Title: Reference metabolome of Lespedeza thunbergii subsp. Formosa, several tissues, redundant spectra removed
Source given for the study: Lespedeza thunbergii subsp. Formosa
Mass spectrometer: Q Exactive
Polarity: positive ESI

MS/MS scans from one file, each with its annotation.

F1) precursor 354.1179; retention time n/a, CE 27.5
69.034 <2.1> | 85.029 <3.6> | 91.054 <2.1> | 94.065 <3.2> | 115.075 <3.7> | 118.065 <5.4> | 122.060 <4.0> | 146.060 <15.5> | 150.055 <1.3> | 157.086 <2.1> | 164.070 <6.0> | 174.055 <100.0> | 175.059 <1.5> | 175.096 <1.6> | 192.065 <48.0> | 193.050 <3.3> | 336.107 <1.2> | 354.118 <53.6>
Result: Ion formula C16H20NO8+; adduct and structure open.
Annotated peaks: 354.118 C16H20NO8+ (precursor); 192.065 C10H10NO3+ loss of C6H10O5; 174.055 C10H8NO2+ loss of C6H12O6; 164.070 C9H10NO2+ loss of C7H10O6; 146.060 C9H8NO+; 122.060 C7H8NO+; 118.065 C8H8N+

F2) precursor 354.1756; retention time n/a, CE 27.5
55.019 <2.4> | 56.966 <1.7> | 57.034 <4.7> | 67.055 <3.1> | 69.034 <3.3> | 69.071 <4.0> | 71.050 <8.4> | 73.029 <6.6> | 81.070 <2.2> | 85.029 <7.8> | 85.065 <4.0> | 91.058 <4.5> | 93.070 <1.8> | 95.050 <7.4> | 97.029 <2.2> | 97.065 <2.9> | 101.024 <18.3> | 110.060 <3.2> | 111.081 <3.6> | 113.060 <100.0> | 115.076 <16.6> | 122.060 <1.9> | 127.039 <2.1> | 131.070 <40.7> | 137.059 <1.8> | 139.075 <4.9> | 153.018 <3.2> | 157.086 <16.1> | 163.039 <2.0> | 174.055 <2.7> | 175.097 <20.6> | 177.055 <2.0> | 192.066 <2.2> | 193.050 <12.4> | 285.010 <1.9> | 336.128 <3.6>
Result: C14H28NO9+; most likely C14H24O9 as [M+NH4]+. No structure assigned.
Annotated peaks: 193.050 C10H9O4+ loss of C4H19NO5; 175.097 C8H15O4+ loss of C6H13NO5; 157.086 C8H13O3+ loss of C6H15NO6; 139.075 C8H11O2+; 131.070 C6H11O3+; 115.076 C6H11O2+; 113.060 C6H9O2+; 101.024 C4H5O3+; 95.050 C6H7O+; 85.065 C5H9O+; 85.029 C4H5O2+; 73.029 C3H5O2+; 71.050 C4H7O+; 69.071 C5H9+; 57.034 C3H5O+

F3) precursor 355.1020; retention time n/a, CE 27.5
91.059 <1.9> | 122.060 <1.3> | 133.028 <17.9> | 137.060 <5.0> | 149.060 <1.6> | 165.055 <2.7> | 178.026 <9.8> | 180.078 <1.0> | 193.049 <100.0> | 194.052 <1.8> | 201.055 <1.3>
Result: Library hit: Scopolin; C16H18O9; [M+H]+; c12ccc(=O)oc1cc(OC1OC(CO)C(O)C(O)C1O)c(OC)c2. No standard was run, so an isomer is possible.
Annotated peaks: 193.049 C10H9O4+ loss of C6H10O5; 149.060 C9H9O2+; 137.060 C8H9O2+; 133.028 C8H5O2+

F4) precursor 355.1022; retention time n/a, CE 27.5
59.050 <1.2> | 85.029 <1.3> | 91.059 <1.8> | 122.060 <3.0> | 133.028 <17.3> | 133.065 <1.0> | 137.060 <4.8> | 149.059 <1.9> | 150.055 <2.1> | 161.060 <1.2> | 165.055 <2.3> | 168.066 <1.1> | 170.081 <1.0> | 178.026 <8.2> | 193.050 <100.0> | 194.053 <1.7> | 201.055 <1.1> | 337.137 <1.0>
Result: Level 2: Scopolin | C16H18O9 | [M+H]+ | COc1cc2ccc(=O)oc2cc1OC1OC(CO)C(O)C(O)C1O Isomers are not excluded.
Annotated peaks: 193.050 C10H9O4+ loss of C6H10O5; 149.059 C9H9O2+; 137.060 C8H9O2+; 133.028 C8H5O2+

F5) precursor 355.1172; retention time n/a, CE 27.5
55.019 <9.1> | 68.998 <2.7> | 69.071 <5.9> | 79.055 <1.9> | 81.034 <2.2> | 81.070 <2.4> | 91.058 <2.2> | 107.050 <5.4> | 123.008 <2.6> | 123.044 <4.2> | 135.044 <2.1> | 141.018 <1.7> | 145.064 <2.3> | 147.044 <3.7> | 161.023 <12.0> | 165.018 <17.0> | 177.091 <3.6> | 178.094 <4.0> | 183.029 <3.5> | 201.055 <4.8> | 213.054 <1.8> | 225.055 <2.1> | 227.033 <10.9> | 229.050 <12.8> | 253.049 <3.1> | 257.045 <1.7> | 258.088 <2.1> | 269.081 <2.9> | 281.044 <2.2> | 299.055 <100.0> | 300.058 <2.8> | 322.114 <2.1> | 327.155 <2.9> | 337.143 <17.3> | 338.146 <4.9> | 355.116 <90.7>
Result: C20H19O6+; most likely C20H18O6 as [M+H]+. No structure assigned.
Annotated peaks: 355.116 C20H19O6+ (precursor); 299.055 C16H11O6+ loss of C4H8; 229.050 C13H9O4+ loss of C7H10O2; 227.033 C13H7O4+ loss of C7H12O2; 201.055 C12H9O3+ loss of C8H10O3; 165.018 C8H5O4+ loss of C12H14O2; 161.023 C9H5O3+ loss of C11H14O3; 123.044 C7H7O2+; 107.050 C7H7O+; 69.071 C5H9+; 55.019 C3H3O+
Chance of each structure for C20H18O6 [M+H]+: Luteone, CC(C)=CCc1c(O)cc2occ(-c3ccc(O)cc3O)c(=O)c2c1O, p=0.18; 2,3-Dehydrokievitone, CC(C)=CCc1c(O)cc(O)c2c(=O)c(-c3ccc(O)cc3O)coc12, p=0.18; other, p=0.64

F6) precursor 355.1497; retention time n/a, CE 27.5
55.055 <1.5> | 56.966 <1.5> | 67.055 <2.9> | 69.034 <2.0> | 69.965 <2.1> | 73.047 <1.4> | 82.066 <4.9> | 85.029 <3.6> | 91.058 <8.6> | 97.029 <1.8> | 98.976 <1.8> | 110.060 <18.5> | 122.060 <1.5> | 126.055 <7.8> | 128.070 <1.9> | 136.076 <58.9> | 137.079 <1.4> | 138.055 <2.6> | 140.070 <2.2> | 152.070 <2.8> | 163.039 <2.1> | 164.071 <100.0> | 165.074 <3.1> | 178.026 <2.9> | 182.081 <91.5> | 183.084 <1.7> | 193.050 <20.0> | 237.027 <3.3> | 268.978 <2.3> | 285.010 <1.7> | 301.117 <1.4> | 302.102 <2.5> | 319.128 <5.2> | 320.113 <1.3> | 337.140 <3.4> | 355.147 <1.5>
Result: Best formula C16H22N2O7 as [M+H]+; not identified further.
Annotated peaks: 355.147 C16H23N2O7+ (precursor); 319.128 C16H19N2O5+ loss of 2 H2O; 193.050 C10H9O4+ loss of C6H14N2O3; 182.081 C9H12NO3+ loss of C7H11NO4; 164.071 C9H10NO2+ loss of C7H13NO5; 136.076 C8H10NO+; 126.055 C6H8NO2+; 110.060 C6H8NO+; 82.066 C5H8N+

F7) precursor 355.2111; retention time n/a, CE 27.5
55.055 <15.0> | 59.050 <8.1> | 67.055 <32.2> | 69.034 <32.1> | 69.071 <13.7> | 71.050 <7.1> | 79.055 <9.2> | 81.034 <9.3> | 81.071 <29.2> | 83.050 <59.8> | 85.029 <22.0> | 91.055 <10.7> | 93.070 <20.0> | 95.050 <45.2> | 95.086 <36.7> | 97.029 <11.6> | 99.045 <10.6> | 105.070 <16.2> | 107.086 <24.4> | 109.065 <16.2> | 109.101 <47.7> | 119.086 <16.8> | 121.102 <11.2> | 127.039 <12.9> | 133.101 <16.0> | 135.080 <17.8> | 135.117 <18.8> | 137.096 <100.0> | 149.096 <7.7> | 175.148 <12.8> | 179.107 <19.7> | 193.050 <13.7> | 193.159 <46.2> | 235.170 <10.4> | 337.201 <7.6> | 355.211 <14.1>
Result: Ion formula C19H31O6+; adduct and structure open.
Annotated peaks: 355.211 C19H31O6+ (precursor); 337.201 C19H29O5+ loss of H2O; 235.170 C15H23O2+ loss of C4H8O4; 193.159 C13H21O+ loss of C6H10O5; 193.050 C10H9O4+ loss of C9H22O2; 179.107 C11H15O2+ loss of C8H16O4; 175.148 C13H19+ loss of C6H12O6; 149.096 C10H13O+; 137.096 C9H13O+; 135.117 C10H15+; 135.080 C9H11O+; 133.101 C10H13+; 127.039 C6H7O3+; 121.102 C9H13+; 119.086 C9H11+; 109.101 C8H13+; 109.065 C7H9O+; 107.086 C8H11+; 105.070 C8H9+; 99.045 C5H7O2+; 97.029 C5H5O2+; 95.086 C7H11+; 95.050 C6H7O+; 93.070 C7H9+; 91.055 C7H7+; 85.029 C4H5O2+; 83.050 C5H7O+; 81.071 C6H9+; 81.034 C5H5O+; 79.055 C6H7+; 71.050 C4H7O+; 69.071 C5H9+; 69.034 C4H5O+; 67.055 C5H7+; 59.050 C3H7O+; 55.055 C4H7+

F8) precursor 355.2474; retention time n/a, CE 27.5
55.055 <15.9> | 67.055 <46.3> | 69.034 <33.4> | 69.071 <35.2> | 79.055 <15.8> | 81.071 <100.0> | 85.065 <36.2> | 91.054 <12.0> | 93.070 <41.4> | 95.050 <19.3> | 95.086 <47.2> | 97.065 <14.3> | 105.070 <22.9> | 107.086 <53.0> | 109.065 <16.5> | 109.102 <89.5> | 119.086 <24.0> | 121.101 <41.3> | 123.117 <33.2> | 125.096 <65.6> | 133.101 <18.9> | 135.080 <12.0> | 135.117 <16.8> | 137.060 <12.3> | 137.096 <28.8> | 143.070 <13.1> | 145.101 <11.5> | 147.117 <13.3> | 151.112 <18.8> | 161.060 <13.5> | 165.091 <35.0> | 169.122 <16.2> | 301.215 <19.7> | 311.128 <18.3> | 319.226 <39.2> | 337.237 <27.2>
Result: Formula only (level 4): C20H34O5, [M+H]+.
Annotated peaks: 337.237 C20H33O4+ loss of H2O; 319.226 C20H31O3+ loss of 2 H2O; 169.122 C10H17O2+ loss of C10H18O3; 165.091 C10H13O2+ loss of C10H22O3; 161.060 C10H9O2+ loss of C10H26O3; 151.112 C10H15O+; 147.117 C11H15+; 145.101 C11H13+; 143.070 C7H11O3+; 137.096 C9H13O+; 137.060 C8H9O2+; 135.117 C10H15+; 135.080 C9H11O+; 133.101 C10H13+; 125.096 C8H13O+; 123.117 C9H15+; 121.101 C9H13+; 119.086 C9H11+; 109.102 C8H13+; 109.065 C7H9O+; 107.086 C8H11+; 105.070 C8H9+; 97.065 C6H9O+; 95.086 C7H11+; 95.050 C6H7O+; 93.070 C7H9+; 91.054 C7H7+; 85.065 C5H9O+; 81.071 C6H9+; 79.055 C6H7+; 69.071 C5H9+; 69.034 C4H5O+; 67.055 C5H7+; 55.055 C4H7+

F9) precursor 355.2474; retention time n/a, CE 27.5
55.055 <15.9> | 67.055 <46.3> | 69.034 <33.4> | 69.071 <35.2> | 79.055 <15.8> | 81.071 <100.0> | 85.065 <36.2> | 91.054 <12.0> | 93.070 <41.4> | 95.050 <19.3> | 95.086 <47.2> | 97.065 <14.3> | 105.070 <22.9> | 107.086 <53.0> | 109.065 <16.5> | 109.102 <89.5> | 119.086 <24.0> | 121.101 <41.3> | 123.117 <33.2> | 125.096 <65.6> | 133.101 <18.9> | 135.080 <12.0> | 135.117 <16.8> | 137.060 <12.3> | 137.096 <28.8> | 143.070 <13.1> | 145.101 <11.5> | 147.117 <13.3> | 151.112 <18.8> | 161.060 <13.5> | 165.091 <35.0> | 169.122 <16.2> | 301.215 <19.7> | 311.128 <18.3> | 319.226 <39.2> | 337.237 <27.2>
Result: C20H35O5+ fits the precursor and fragments; [M+H]+ of C20H34O5. Structure not assigned.
Annotated peaks: 337.237 C20H33O4+ loss of H2O; 319.226 C20H31O3+ loss of 2 H2O; 169.122 C10H17O2+ loss of C10H18O3; 165.091 C10H13O2+ loss of C10H22O3; 161.060 C10H9O2+ loss of C10H26O3; 151.112 C10H15O+; 147.117 C11H15+; 145.101 C11H13+; 143.070 C7H11O3+; 137.096 C9H13O+; 137.060 C8H9O2+; 135.117 C10H15+; 135.080 C9H11O+; 133.101 C10H13+; 125.096 C8H13O+; 123.117 C9H15+; 121.101 C9H13+; 119.086 C9H11+; 109.102 C8H13+; 109.065 C7H9O+; 107.086 C8H11+; 105.070 C8H9+; 97.065 C6H9O+; 95.086 C7H11+; 95.050 C6H7O+; 93.070 C7H9+; 91.054 C7H7+; 85.065 C5H9O+; 81.071 C6H9+; 79.055 C6H7+; 69.071 C5H9+; 69.034 C4H5O+; 67.055 C5H7+; 55.055 C4H7+

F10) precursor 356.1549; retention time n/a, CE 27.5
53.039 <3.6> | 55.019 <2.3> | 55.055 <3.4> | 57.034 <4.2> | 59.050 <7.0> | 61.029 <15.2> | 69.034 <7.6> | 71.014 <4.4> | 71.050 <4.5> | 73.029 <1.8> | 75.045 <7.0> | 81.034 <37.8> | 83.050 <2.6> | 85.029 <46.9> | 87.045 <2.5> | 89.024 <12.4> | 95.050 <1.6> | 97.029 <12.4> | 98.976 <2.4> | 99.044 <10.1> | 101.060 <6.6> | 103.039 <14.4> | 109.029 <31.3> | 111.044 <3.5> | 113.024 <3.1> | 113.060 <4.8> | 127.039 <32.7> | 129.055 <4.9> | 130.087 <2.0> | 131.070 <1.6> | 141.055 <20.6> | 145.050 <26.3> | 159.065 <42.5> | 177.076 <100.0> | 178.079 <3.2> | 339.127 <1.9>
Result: C13H26NO10+; most likely C13H22O10 as [M+NH4]+. No structure assigned.
Annotated peaks: 177.076 C7H13O5+ loss of C6H13NO5; 159.065 C7H11O4+ loss of C6H15NO6; 145.050 C6H9O4+; 141.055 C7H9O3+; 129.055 C6H9O3+; 127.039 C6H7O3+; 113.060 C6H9O2+; 109.029 C6H5O2+; 103.039 C4H7O3+; 101.060 C5H9O2+; 99.044 C5H7O2+; 97.029 C5H5O2+; 89.024 C3H5O3+; 85.029 C4H5O2+; 81.034 C5H5O+; 75.045 C3H7O2+; 71.050 C4H7O+; 71.014 C3H3O2+; 69.034 C4H5O+; 61.029 C2H5O2+; 59.050 C3H7O+; 57.034 C3H5O+

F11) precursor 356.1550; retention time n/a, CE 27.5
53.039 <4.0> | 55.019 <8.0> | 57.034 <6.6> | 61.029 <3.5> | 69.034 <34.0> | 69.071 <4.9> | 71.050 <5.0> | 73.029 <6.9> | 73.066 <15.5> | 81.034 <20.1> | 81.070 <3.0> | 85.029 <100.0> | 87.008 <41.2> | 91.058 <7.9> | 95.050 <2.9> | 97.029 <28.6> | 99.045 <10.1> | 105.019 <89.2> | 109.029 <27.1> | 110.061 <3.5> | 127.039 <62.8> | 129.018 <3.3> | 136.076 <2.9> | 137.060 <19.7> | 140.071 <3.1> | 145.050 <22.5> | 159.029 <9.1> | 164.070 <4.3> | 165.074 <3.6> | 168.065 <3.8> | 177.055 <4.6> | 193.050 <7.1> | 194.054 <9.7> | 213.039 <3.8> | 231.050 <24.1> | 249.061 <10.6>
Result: C13H26NO10+; most likely C13H22O10 as [M+NH4]+. No structure assigned.
Annotated peaks: 193.050 C10H9O4+ loss of C3H17NO6; 177.055 C10H9O3+ loss of C3H17NO7; 164.070 C9H10NO2+ loss of C4H16O8; 159.029 C6H7O5+ loss of C7H19NO5; 145.050 C6H9O4+; 137.060 C8H9O2+; 127.039 C6H7O3+; 109.029 C6H5O2+; 105.019 C3H5O4+; 99.045 C5H7O2+; 97.029 C5H5O2+; 87.008 C3H3O3+; 85.029 C4H5O2+; 81.034 C5H5O+; 73.066 C4H9O+; 73.029 C3H5O2+; 71.050 C4H7O+; 69.071 C5H9+; 69.034 C4H5O+; 57.034 C3H5O+; 55.019 C3H3O+; 53.039 C4H5+

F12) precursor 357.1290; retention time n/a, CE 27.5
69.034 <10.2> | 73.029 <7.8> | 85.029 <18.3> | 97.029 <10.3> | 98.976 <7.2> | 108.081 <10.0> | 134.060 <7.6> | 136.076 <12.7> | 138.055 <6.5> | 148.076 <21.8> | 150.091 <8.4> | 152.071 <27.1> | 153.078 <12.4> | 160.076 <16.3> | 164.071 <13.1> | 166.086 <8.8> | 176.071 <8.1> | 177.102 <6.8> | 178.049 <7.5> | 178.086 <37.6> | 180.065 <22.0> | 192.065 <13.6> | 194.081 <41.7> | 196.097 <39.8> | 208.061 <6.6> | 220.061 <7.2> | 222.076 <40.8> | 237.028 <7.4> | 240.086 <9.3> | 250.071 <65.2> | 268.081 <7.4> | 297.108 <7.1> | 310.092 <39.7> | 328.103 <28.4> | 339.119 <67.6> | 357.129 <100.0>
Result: Ion formula probably C15H21N2O8+.
Annotated peaks: 357.129 C15H21N2O8+ (precursor); 339.119 C15H19N2O7+ loss of H2O; 328.103 C14H18NO8+ loss of CH3N; 310.092 C14H16NO7+ loss of CH5NO; 297.108 C13H17N2O6+ loss of C2H4O2; 250.071 C12H12NO5+ loss of C3H9NO3; 240.086 C11H14NO5+ loss of C4H7NO3; 237.028 C10H7NO6+•; 222.076 C11H12NO4+ loss of C4H9NO4; 220.061 C11H10NO4+ loss of C4H11NO4; 208.061 C10H10NO4+ loss of C5H11NO4; 196.097 C10H14NO3+ loss of C5H7NO5; 194.081 C10H12NO3+ loss of C5H9NO5; 192.065 C10H10NO3+ loss of C5H11NO5; 180.065 C9H10NO3+ loss of C6H11NO5; 178.086 C10H12NO2+ loss of C5H9NO6; 177.102 C10H13N2O+ loss of C5H8O7; 176.071 C10H10NO2+ loss of C5H11NO6; 166.086 C9H12NO2+ loss of C6H9NO6; 164.071 C9H10NO2+ loss of C6H11NO6; 160.076 C10H10NO+ loss of C5H11NO7; 153.078 C8H11NO2+•; 152.071 C8H10NO2+; 150.091 C9H12NO+; 148.076 C9H10NO+; 138.055 C7H8NO2+; 136.076 C8H10NO+; 134.060 C8H8NO+; 108.081 C7H10N+; 97.029 C5H5O2+; 85.029 C4H5O2+; 73.029 C3H5O2+; 69.034 C4H5O+

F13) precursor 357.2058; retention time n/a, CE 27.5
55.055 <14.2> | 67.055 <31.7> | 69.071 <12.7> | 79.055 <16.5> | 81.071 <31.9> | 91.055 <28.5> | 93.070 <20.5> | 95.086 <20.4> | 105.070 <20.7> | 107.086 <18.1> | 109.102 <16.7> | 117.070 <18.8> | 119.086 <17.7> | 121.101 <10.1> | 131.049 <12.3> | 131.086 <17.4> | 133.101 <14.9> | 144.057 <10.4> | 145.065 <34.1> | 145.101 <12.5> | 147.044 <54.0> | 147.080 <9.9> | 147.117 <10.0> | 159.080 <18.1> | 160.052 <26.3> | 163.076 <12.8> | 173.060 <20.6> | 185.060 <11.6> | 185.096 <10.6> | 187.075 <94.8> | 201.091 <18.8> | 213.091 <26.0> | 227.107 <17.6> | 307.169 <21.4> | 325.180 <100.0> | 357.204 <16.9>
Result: Ion formula C22H29O4+; adduct and structure open.
Annotated peaks: 357.204 C22H29O4+ (precursor); 325.180 C21H25O3+ loss of CH4O; 307.169 C21H23O2+ loss of CH6O2; 227.107 C15H15O2+ loss of C7H14O2; 213.091 C14H13O2+ loss of C8H16O2; 201.091 C13H13O2+ loss of C9H16O2; 187.075 C12H11O2+ loss of C10H18O2; 185.096 C13H13O+ loss of C9H16O3; 185.060 C12H9O2+ loss of C10H20O2; 173.060 C11H9O2+ loss of C11H20O2; 163.076 C10H11O2+ loss of C12H18O2; 160.052 C10H8O2+•; 159.080 C11H11O+ loss of C11H18O3; 147.117 C11H15+; 147.080 C10H11O+; 147.044 C9H7O2+; 145.101 C11H13+; 145.065 C10H9O+; 144.057 C10H8O+•; 133.101 C10H13+; 131.086 C10H11+; 131.049 C9H7O+; 121.101 C9H13+; 119.086 C9H11+; 117.070 C9H9+; 109.102 C8H13+; 107.086 C8H11+; 105.070 C8H9+; 95.086 C7H11+; 93.070 C7H9+; 91.055 C7H7+; 81.071 C6H9+; 79.055 C6H7+; 69.071 C5H9+; 67.055 C5H7+; 55.055 C4H7+

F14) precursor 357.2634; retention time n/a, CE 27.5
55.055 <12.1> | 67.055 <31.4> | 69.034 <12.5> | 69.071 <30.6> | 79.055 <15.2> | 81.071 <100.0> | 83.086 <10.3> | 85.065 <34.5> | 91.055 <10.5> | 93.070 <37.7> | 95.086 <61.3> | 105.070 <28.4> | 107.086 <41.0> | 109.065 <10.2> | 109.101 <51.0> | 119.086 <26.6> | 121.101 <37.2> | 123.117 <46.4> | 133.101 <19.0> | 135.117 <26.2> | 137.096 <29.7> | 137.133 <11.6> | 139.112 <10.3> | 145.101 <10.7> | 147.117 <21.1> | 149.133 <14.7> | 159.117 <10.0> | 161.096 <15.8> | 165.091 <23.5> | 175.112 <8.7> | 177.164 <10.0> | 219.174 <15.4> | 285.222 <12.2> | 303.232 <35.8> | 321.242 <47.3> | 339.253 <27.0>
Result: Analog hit: FA 18:1;O2 | [M+H]+ | delta +42.0106 | +C2H2O. Ion C20H37O5+, neutral C20H36O5. The scaffold is a hypothesis.
Annotated peaks: 321.242 C20H33O3+ loss of 2 H2O; 303.232 C20H31O2+ loss of 3 H2O; 161.096 C11H13O+ loss of C9H24O4; 159.117 C12H15+ loss of C8H22O5; 149.133 C11H17+; 147.117 C11H15+; 145.101 C11H13+; 139.112 C9H15O+; 137.133 C10H17+; 137.096 C9H13O+; 135.117 C10H15+; 123.117 C9H15+; 121.101 C9H13+; 119.086 C9H11+; 109.101 C8H13+; 109.065 C7H9O+; 107.086 C8H11+; 105.070 C8H9+; 95.086 C7H11+; 93.070 C7H9+; 91.055 C7H7+; 85.065 C5H9O+; 83.086 C6H11+; 81.071 C6H9+; 79.055 C6H7+; 69.071 C5H9+; 69.034 C4H5O+; 67.055 C5H7+; 55.055 C4H7+

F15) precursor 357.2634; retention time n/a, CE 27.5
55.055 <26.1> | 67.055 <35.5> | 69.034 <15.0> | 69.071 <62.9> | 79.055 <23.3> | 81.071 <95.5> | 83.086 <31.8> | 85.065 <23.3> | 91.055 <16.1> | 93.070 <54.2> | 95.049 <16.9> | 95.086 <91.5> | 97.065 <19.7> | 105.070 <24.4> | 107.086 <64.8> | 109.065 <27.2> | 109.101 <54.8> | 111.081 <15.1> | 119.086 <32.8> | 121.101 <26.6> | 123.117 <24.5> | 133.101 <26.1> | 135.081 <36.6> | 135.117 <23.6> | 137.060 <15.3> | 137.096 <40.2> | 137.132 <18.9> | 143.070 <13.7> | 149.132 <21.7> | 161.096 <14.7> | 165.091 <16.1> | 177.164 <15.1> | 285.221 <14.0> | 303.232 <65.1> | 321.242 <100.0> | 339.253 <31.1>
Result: Ion formula C20H37O5+; adduct and structure open.
Annotated peaks: 339.253 C20H35O4+ loss of H2O; 321.242 C20H33O3+ loss of 2 H2O; 303.232 C20H31O2+ loss of 3 H2O; 285.221 C20H29O+ loss of H8O4; 177.164 C13H21+ loss of C7H16O5; 165.091 C10H13O2+ loss of C10H24O3; 161.096 C11H13O+ loss of C9H24O4; 149.132 C11H17+; 143.070 C7H11O3+; 137.132 C10H17+; 137.096 C9H13O+; 137.060 C8H9O2+; 135.117 C10H15+; 135.081 C9H11O+; 133.101 C10H13+; 123.117 C9H15+; 121.101 C9H13+; 119.086 C9H11+; 111.081 C7H11O+; 109.101 C8H13+; 109.065 C7H9O+; 107.086 C8H11+; 105.070 C8H9+; 97.065 C6H9O+; 95.086 C7H11+; 95.049 C6H7O+; 93.070 C7H9+; 91.055 C7H7+; 85.065 C5H9O+; 83.086 C6H11+; 81.071 C6H9+; 79.055 C6H7+; 69.071 C5H9+; 69.034 C4H5O+; 67.055 C5H7+; 55.055 C4H7+

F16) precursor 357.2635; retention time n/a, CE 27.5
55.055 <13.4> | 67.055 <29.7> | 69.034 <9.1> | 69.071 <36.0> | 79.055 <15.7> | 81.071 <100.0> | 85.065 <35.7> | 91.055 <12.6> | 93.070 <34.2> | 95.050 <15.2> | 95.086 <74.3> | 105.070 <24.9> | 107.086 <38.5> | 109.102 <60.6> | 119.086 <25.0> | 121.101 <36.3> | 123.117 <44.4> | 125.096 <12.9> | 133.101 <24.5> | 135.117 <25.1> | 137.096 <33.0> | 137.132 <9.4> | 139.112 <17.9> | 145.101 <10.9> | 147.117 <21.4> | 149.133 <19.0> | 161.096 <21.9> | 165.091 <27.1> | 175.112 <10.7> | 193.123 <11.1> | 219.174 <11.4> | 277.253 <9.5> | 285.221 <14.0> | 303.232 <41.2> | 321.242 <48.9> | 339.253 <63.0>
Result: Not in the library, but it fragments like FA 18:1;O2 offset by +42.0106 = +C2H2O. Ion C20H37O5+, neutral C20H36O5. The formula is firmer than the structure.
Annotated peaks: 321.242 C20H33O3+ loss of 2 H2O; 303.232 C20H31O2+ loss of 3 H2O; 161.096 C11H13O+ loss of C9H24O4; 149.133 C11H17+; 147.117 C11H15+; 145.101 C11H13+; 139.112 C9H15O+; 137.132 C10H17+; 137.096 C9H13O+; 135.117 C10H15+; 125.096 C8H13O+; 123.117 C9H15+; 121.101 C9H13+; 119.086 C9H11+; 109.102 C8H13+; 107.086 C8H11+; 105.070 C8H9+; 95.086 C7H11+; 93.070 C7H9+; 91.055 C7H7+; 85.065 C5H9O+; 81.071 C6H9+; 79.055 C6H7+; 69.071 C5H9+; 69.034 C4H5O+; 67.055 C5H7+; 55.055 C4H7+

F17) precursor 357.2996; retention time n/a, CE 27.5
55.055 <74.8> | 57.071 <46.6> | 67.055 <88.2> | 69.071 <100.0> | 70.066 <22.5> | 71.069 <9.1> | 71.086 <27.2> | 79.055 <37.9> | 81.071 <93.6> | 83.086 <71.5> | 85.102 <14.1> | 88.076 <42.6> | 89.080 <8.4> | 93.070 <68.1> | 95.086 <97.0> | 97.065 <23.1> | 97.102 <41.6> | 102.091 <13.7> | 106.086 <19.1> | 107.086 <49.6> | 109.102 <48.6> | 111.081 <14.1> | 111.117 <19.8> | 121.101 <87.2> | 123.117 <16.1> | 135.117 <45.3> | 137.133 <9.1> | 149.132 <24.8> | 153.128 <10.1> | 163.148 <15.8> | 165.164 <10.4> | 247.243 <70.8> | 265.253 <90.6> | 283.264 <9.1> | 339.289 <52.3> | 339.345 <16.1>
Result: MG 18:1, C21H40O4, [M+H]+ (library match). The chain is known only by its carbons and double bonds.
Annotated peaks: 339.289 C21H39O3+ loss of H2O; 283.264 C18H35O2+ loss of C3H6O2; 265.253 C18H33O+ loss of C3H8O3; 247.243 C18H31+ loss of C3H10O4; 165.164 C12H21+ loss of C9H20O4; 163.148 C12H19+ loss of C9H22O4; 149.132 C11H17+; 137.133 C10H17+; 135.117 C10H15+; 123.117 C9H15+; 121.101 C9H13+; 111.117 C8H15+; 111.081 C7H11O+; 109.102 C8H13+; 107.086 C8H11+; 97.102 C7H13+; 97.065 C6H9O+; 95.086 C7H11+; 93.070 C7H9+; 85.102 C6H13+; 83.086 C6H11+; 81.071 C6H9+; 79.055 C6H7+; 71.086 C5H11+; 69.071 C5H9+; 67.055 C5H7+; 57.071 C4H9+; 55.055 C4H7+

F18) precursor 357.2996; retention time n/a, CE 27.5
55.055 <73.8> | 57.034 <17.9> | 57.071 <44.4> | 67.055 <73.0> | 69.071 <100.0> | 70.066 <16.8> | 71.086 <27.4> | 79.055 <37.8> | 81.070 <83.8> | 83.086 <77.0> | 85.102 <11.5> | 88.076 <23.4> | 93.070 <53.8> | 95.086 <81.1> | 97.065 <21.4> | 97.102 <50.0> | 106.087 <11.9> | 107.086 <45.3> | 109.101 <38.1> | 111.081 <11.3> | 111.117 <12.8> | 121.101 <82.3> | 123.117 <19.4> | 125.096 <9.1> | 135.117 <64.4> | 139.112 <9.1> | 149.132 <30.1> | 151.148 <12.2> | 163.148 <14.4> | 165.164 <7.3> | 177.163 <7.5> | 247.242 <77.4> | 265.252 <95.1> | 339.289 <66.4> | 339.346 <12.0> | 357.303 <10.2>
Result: C21H40O4, seen as [M+H]+: MG 18:1. Double-bond position and branching are not determined.
Annotated peaks: 357.303 C21H41O4+ (precursor); 339.289 C21H39O3+ loss of H2O; 265.252 C18H33O+ loss of C3H8O3; 247.242 C18H31+ loss of C3H10O4; 177.163 C13H21+ loss of C8H20O4; 165.164 C12H21+ loss of C9H20O4; 163.148 C12H19+ loss of C9H22O4; 151.148 C11H19+; 149.132 C11H17+; 139.112 C9H15O+; 135.117 C10H15+; 123.117 C9H15+; 121.101 C9H13+; 111.117 C8H15+; 111.081 C7H11O+; 109.101 C8H13+; 107.086 C8H11+; 97.102 C7H13+; 97.065 C6H9O+; 95.086 C7H11+; 93.070 C7H9+; 85.102 C6H13+; 83.086 C6H11+; 81.070 C6H9+; 79.055 C6H7+; 71.086 C5H11+; 69.071 C5H9+; 67.055 C5H7+; 57.071 C4H9+; 57.034 C3H5O+; 55.055 C4H7+
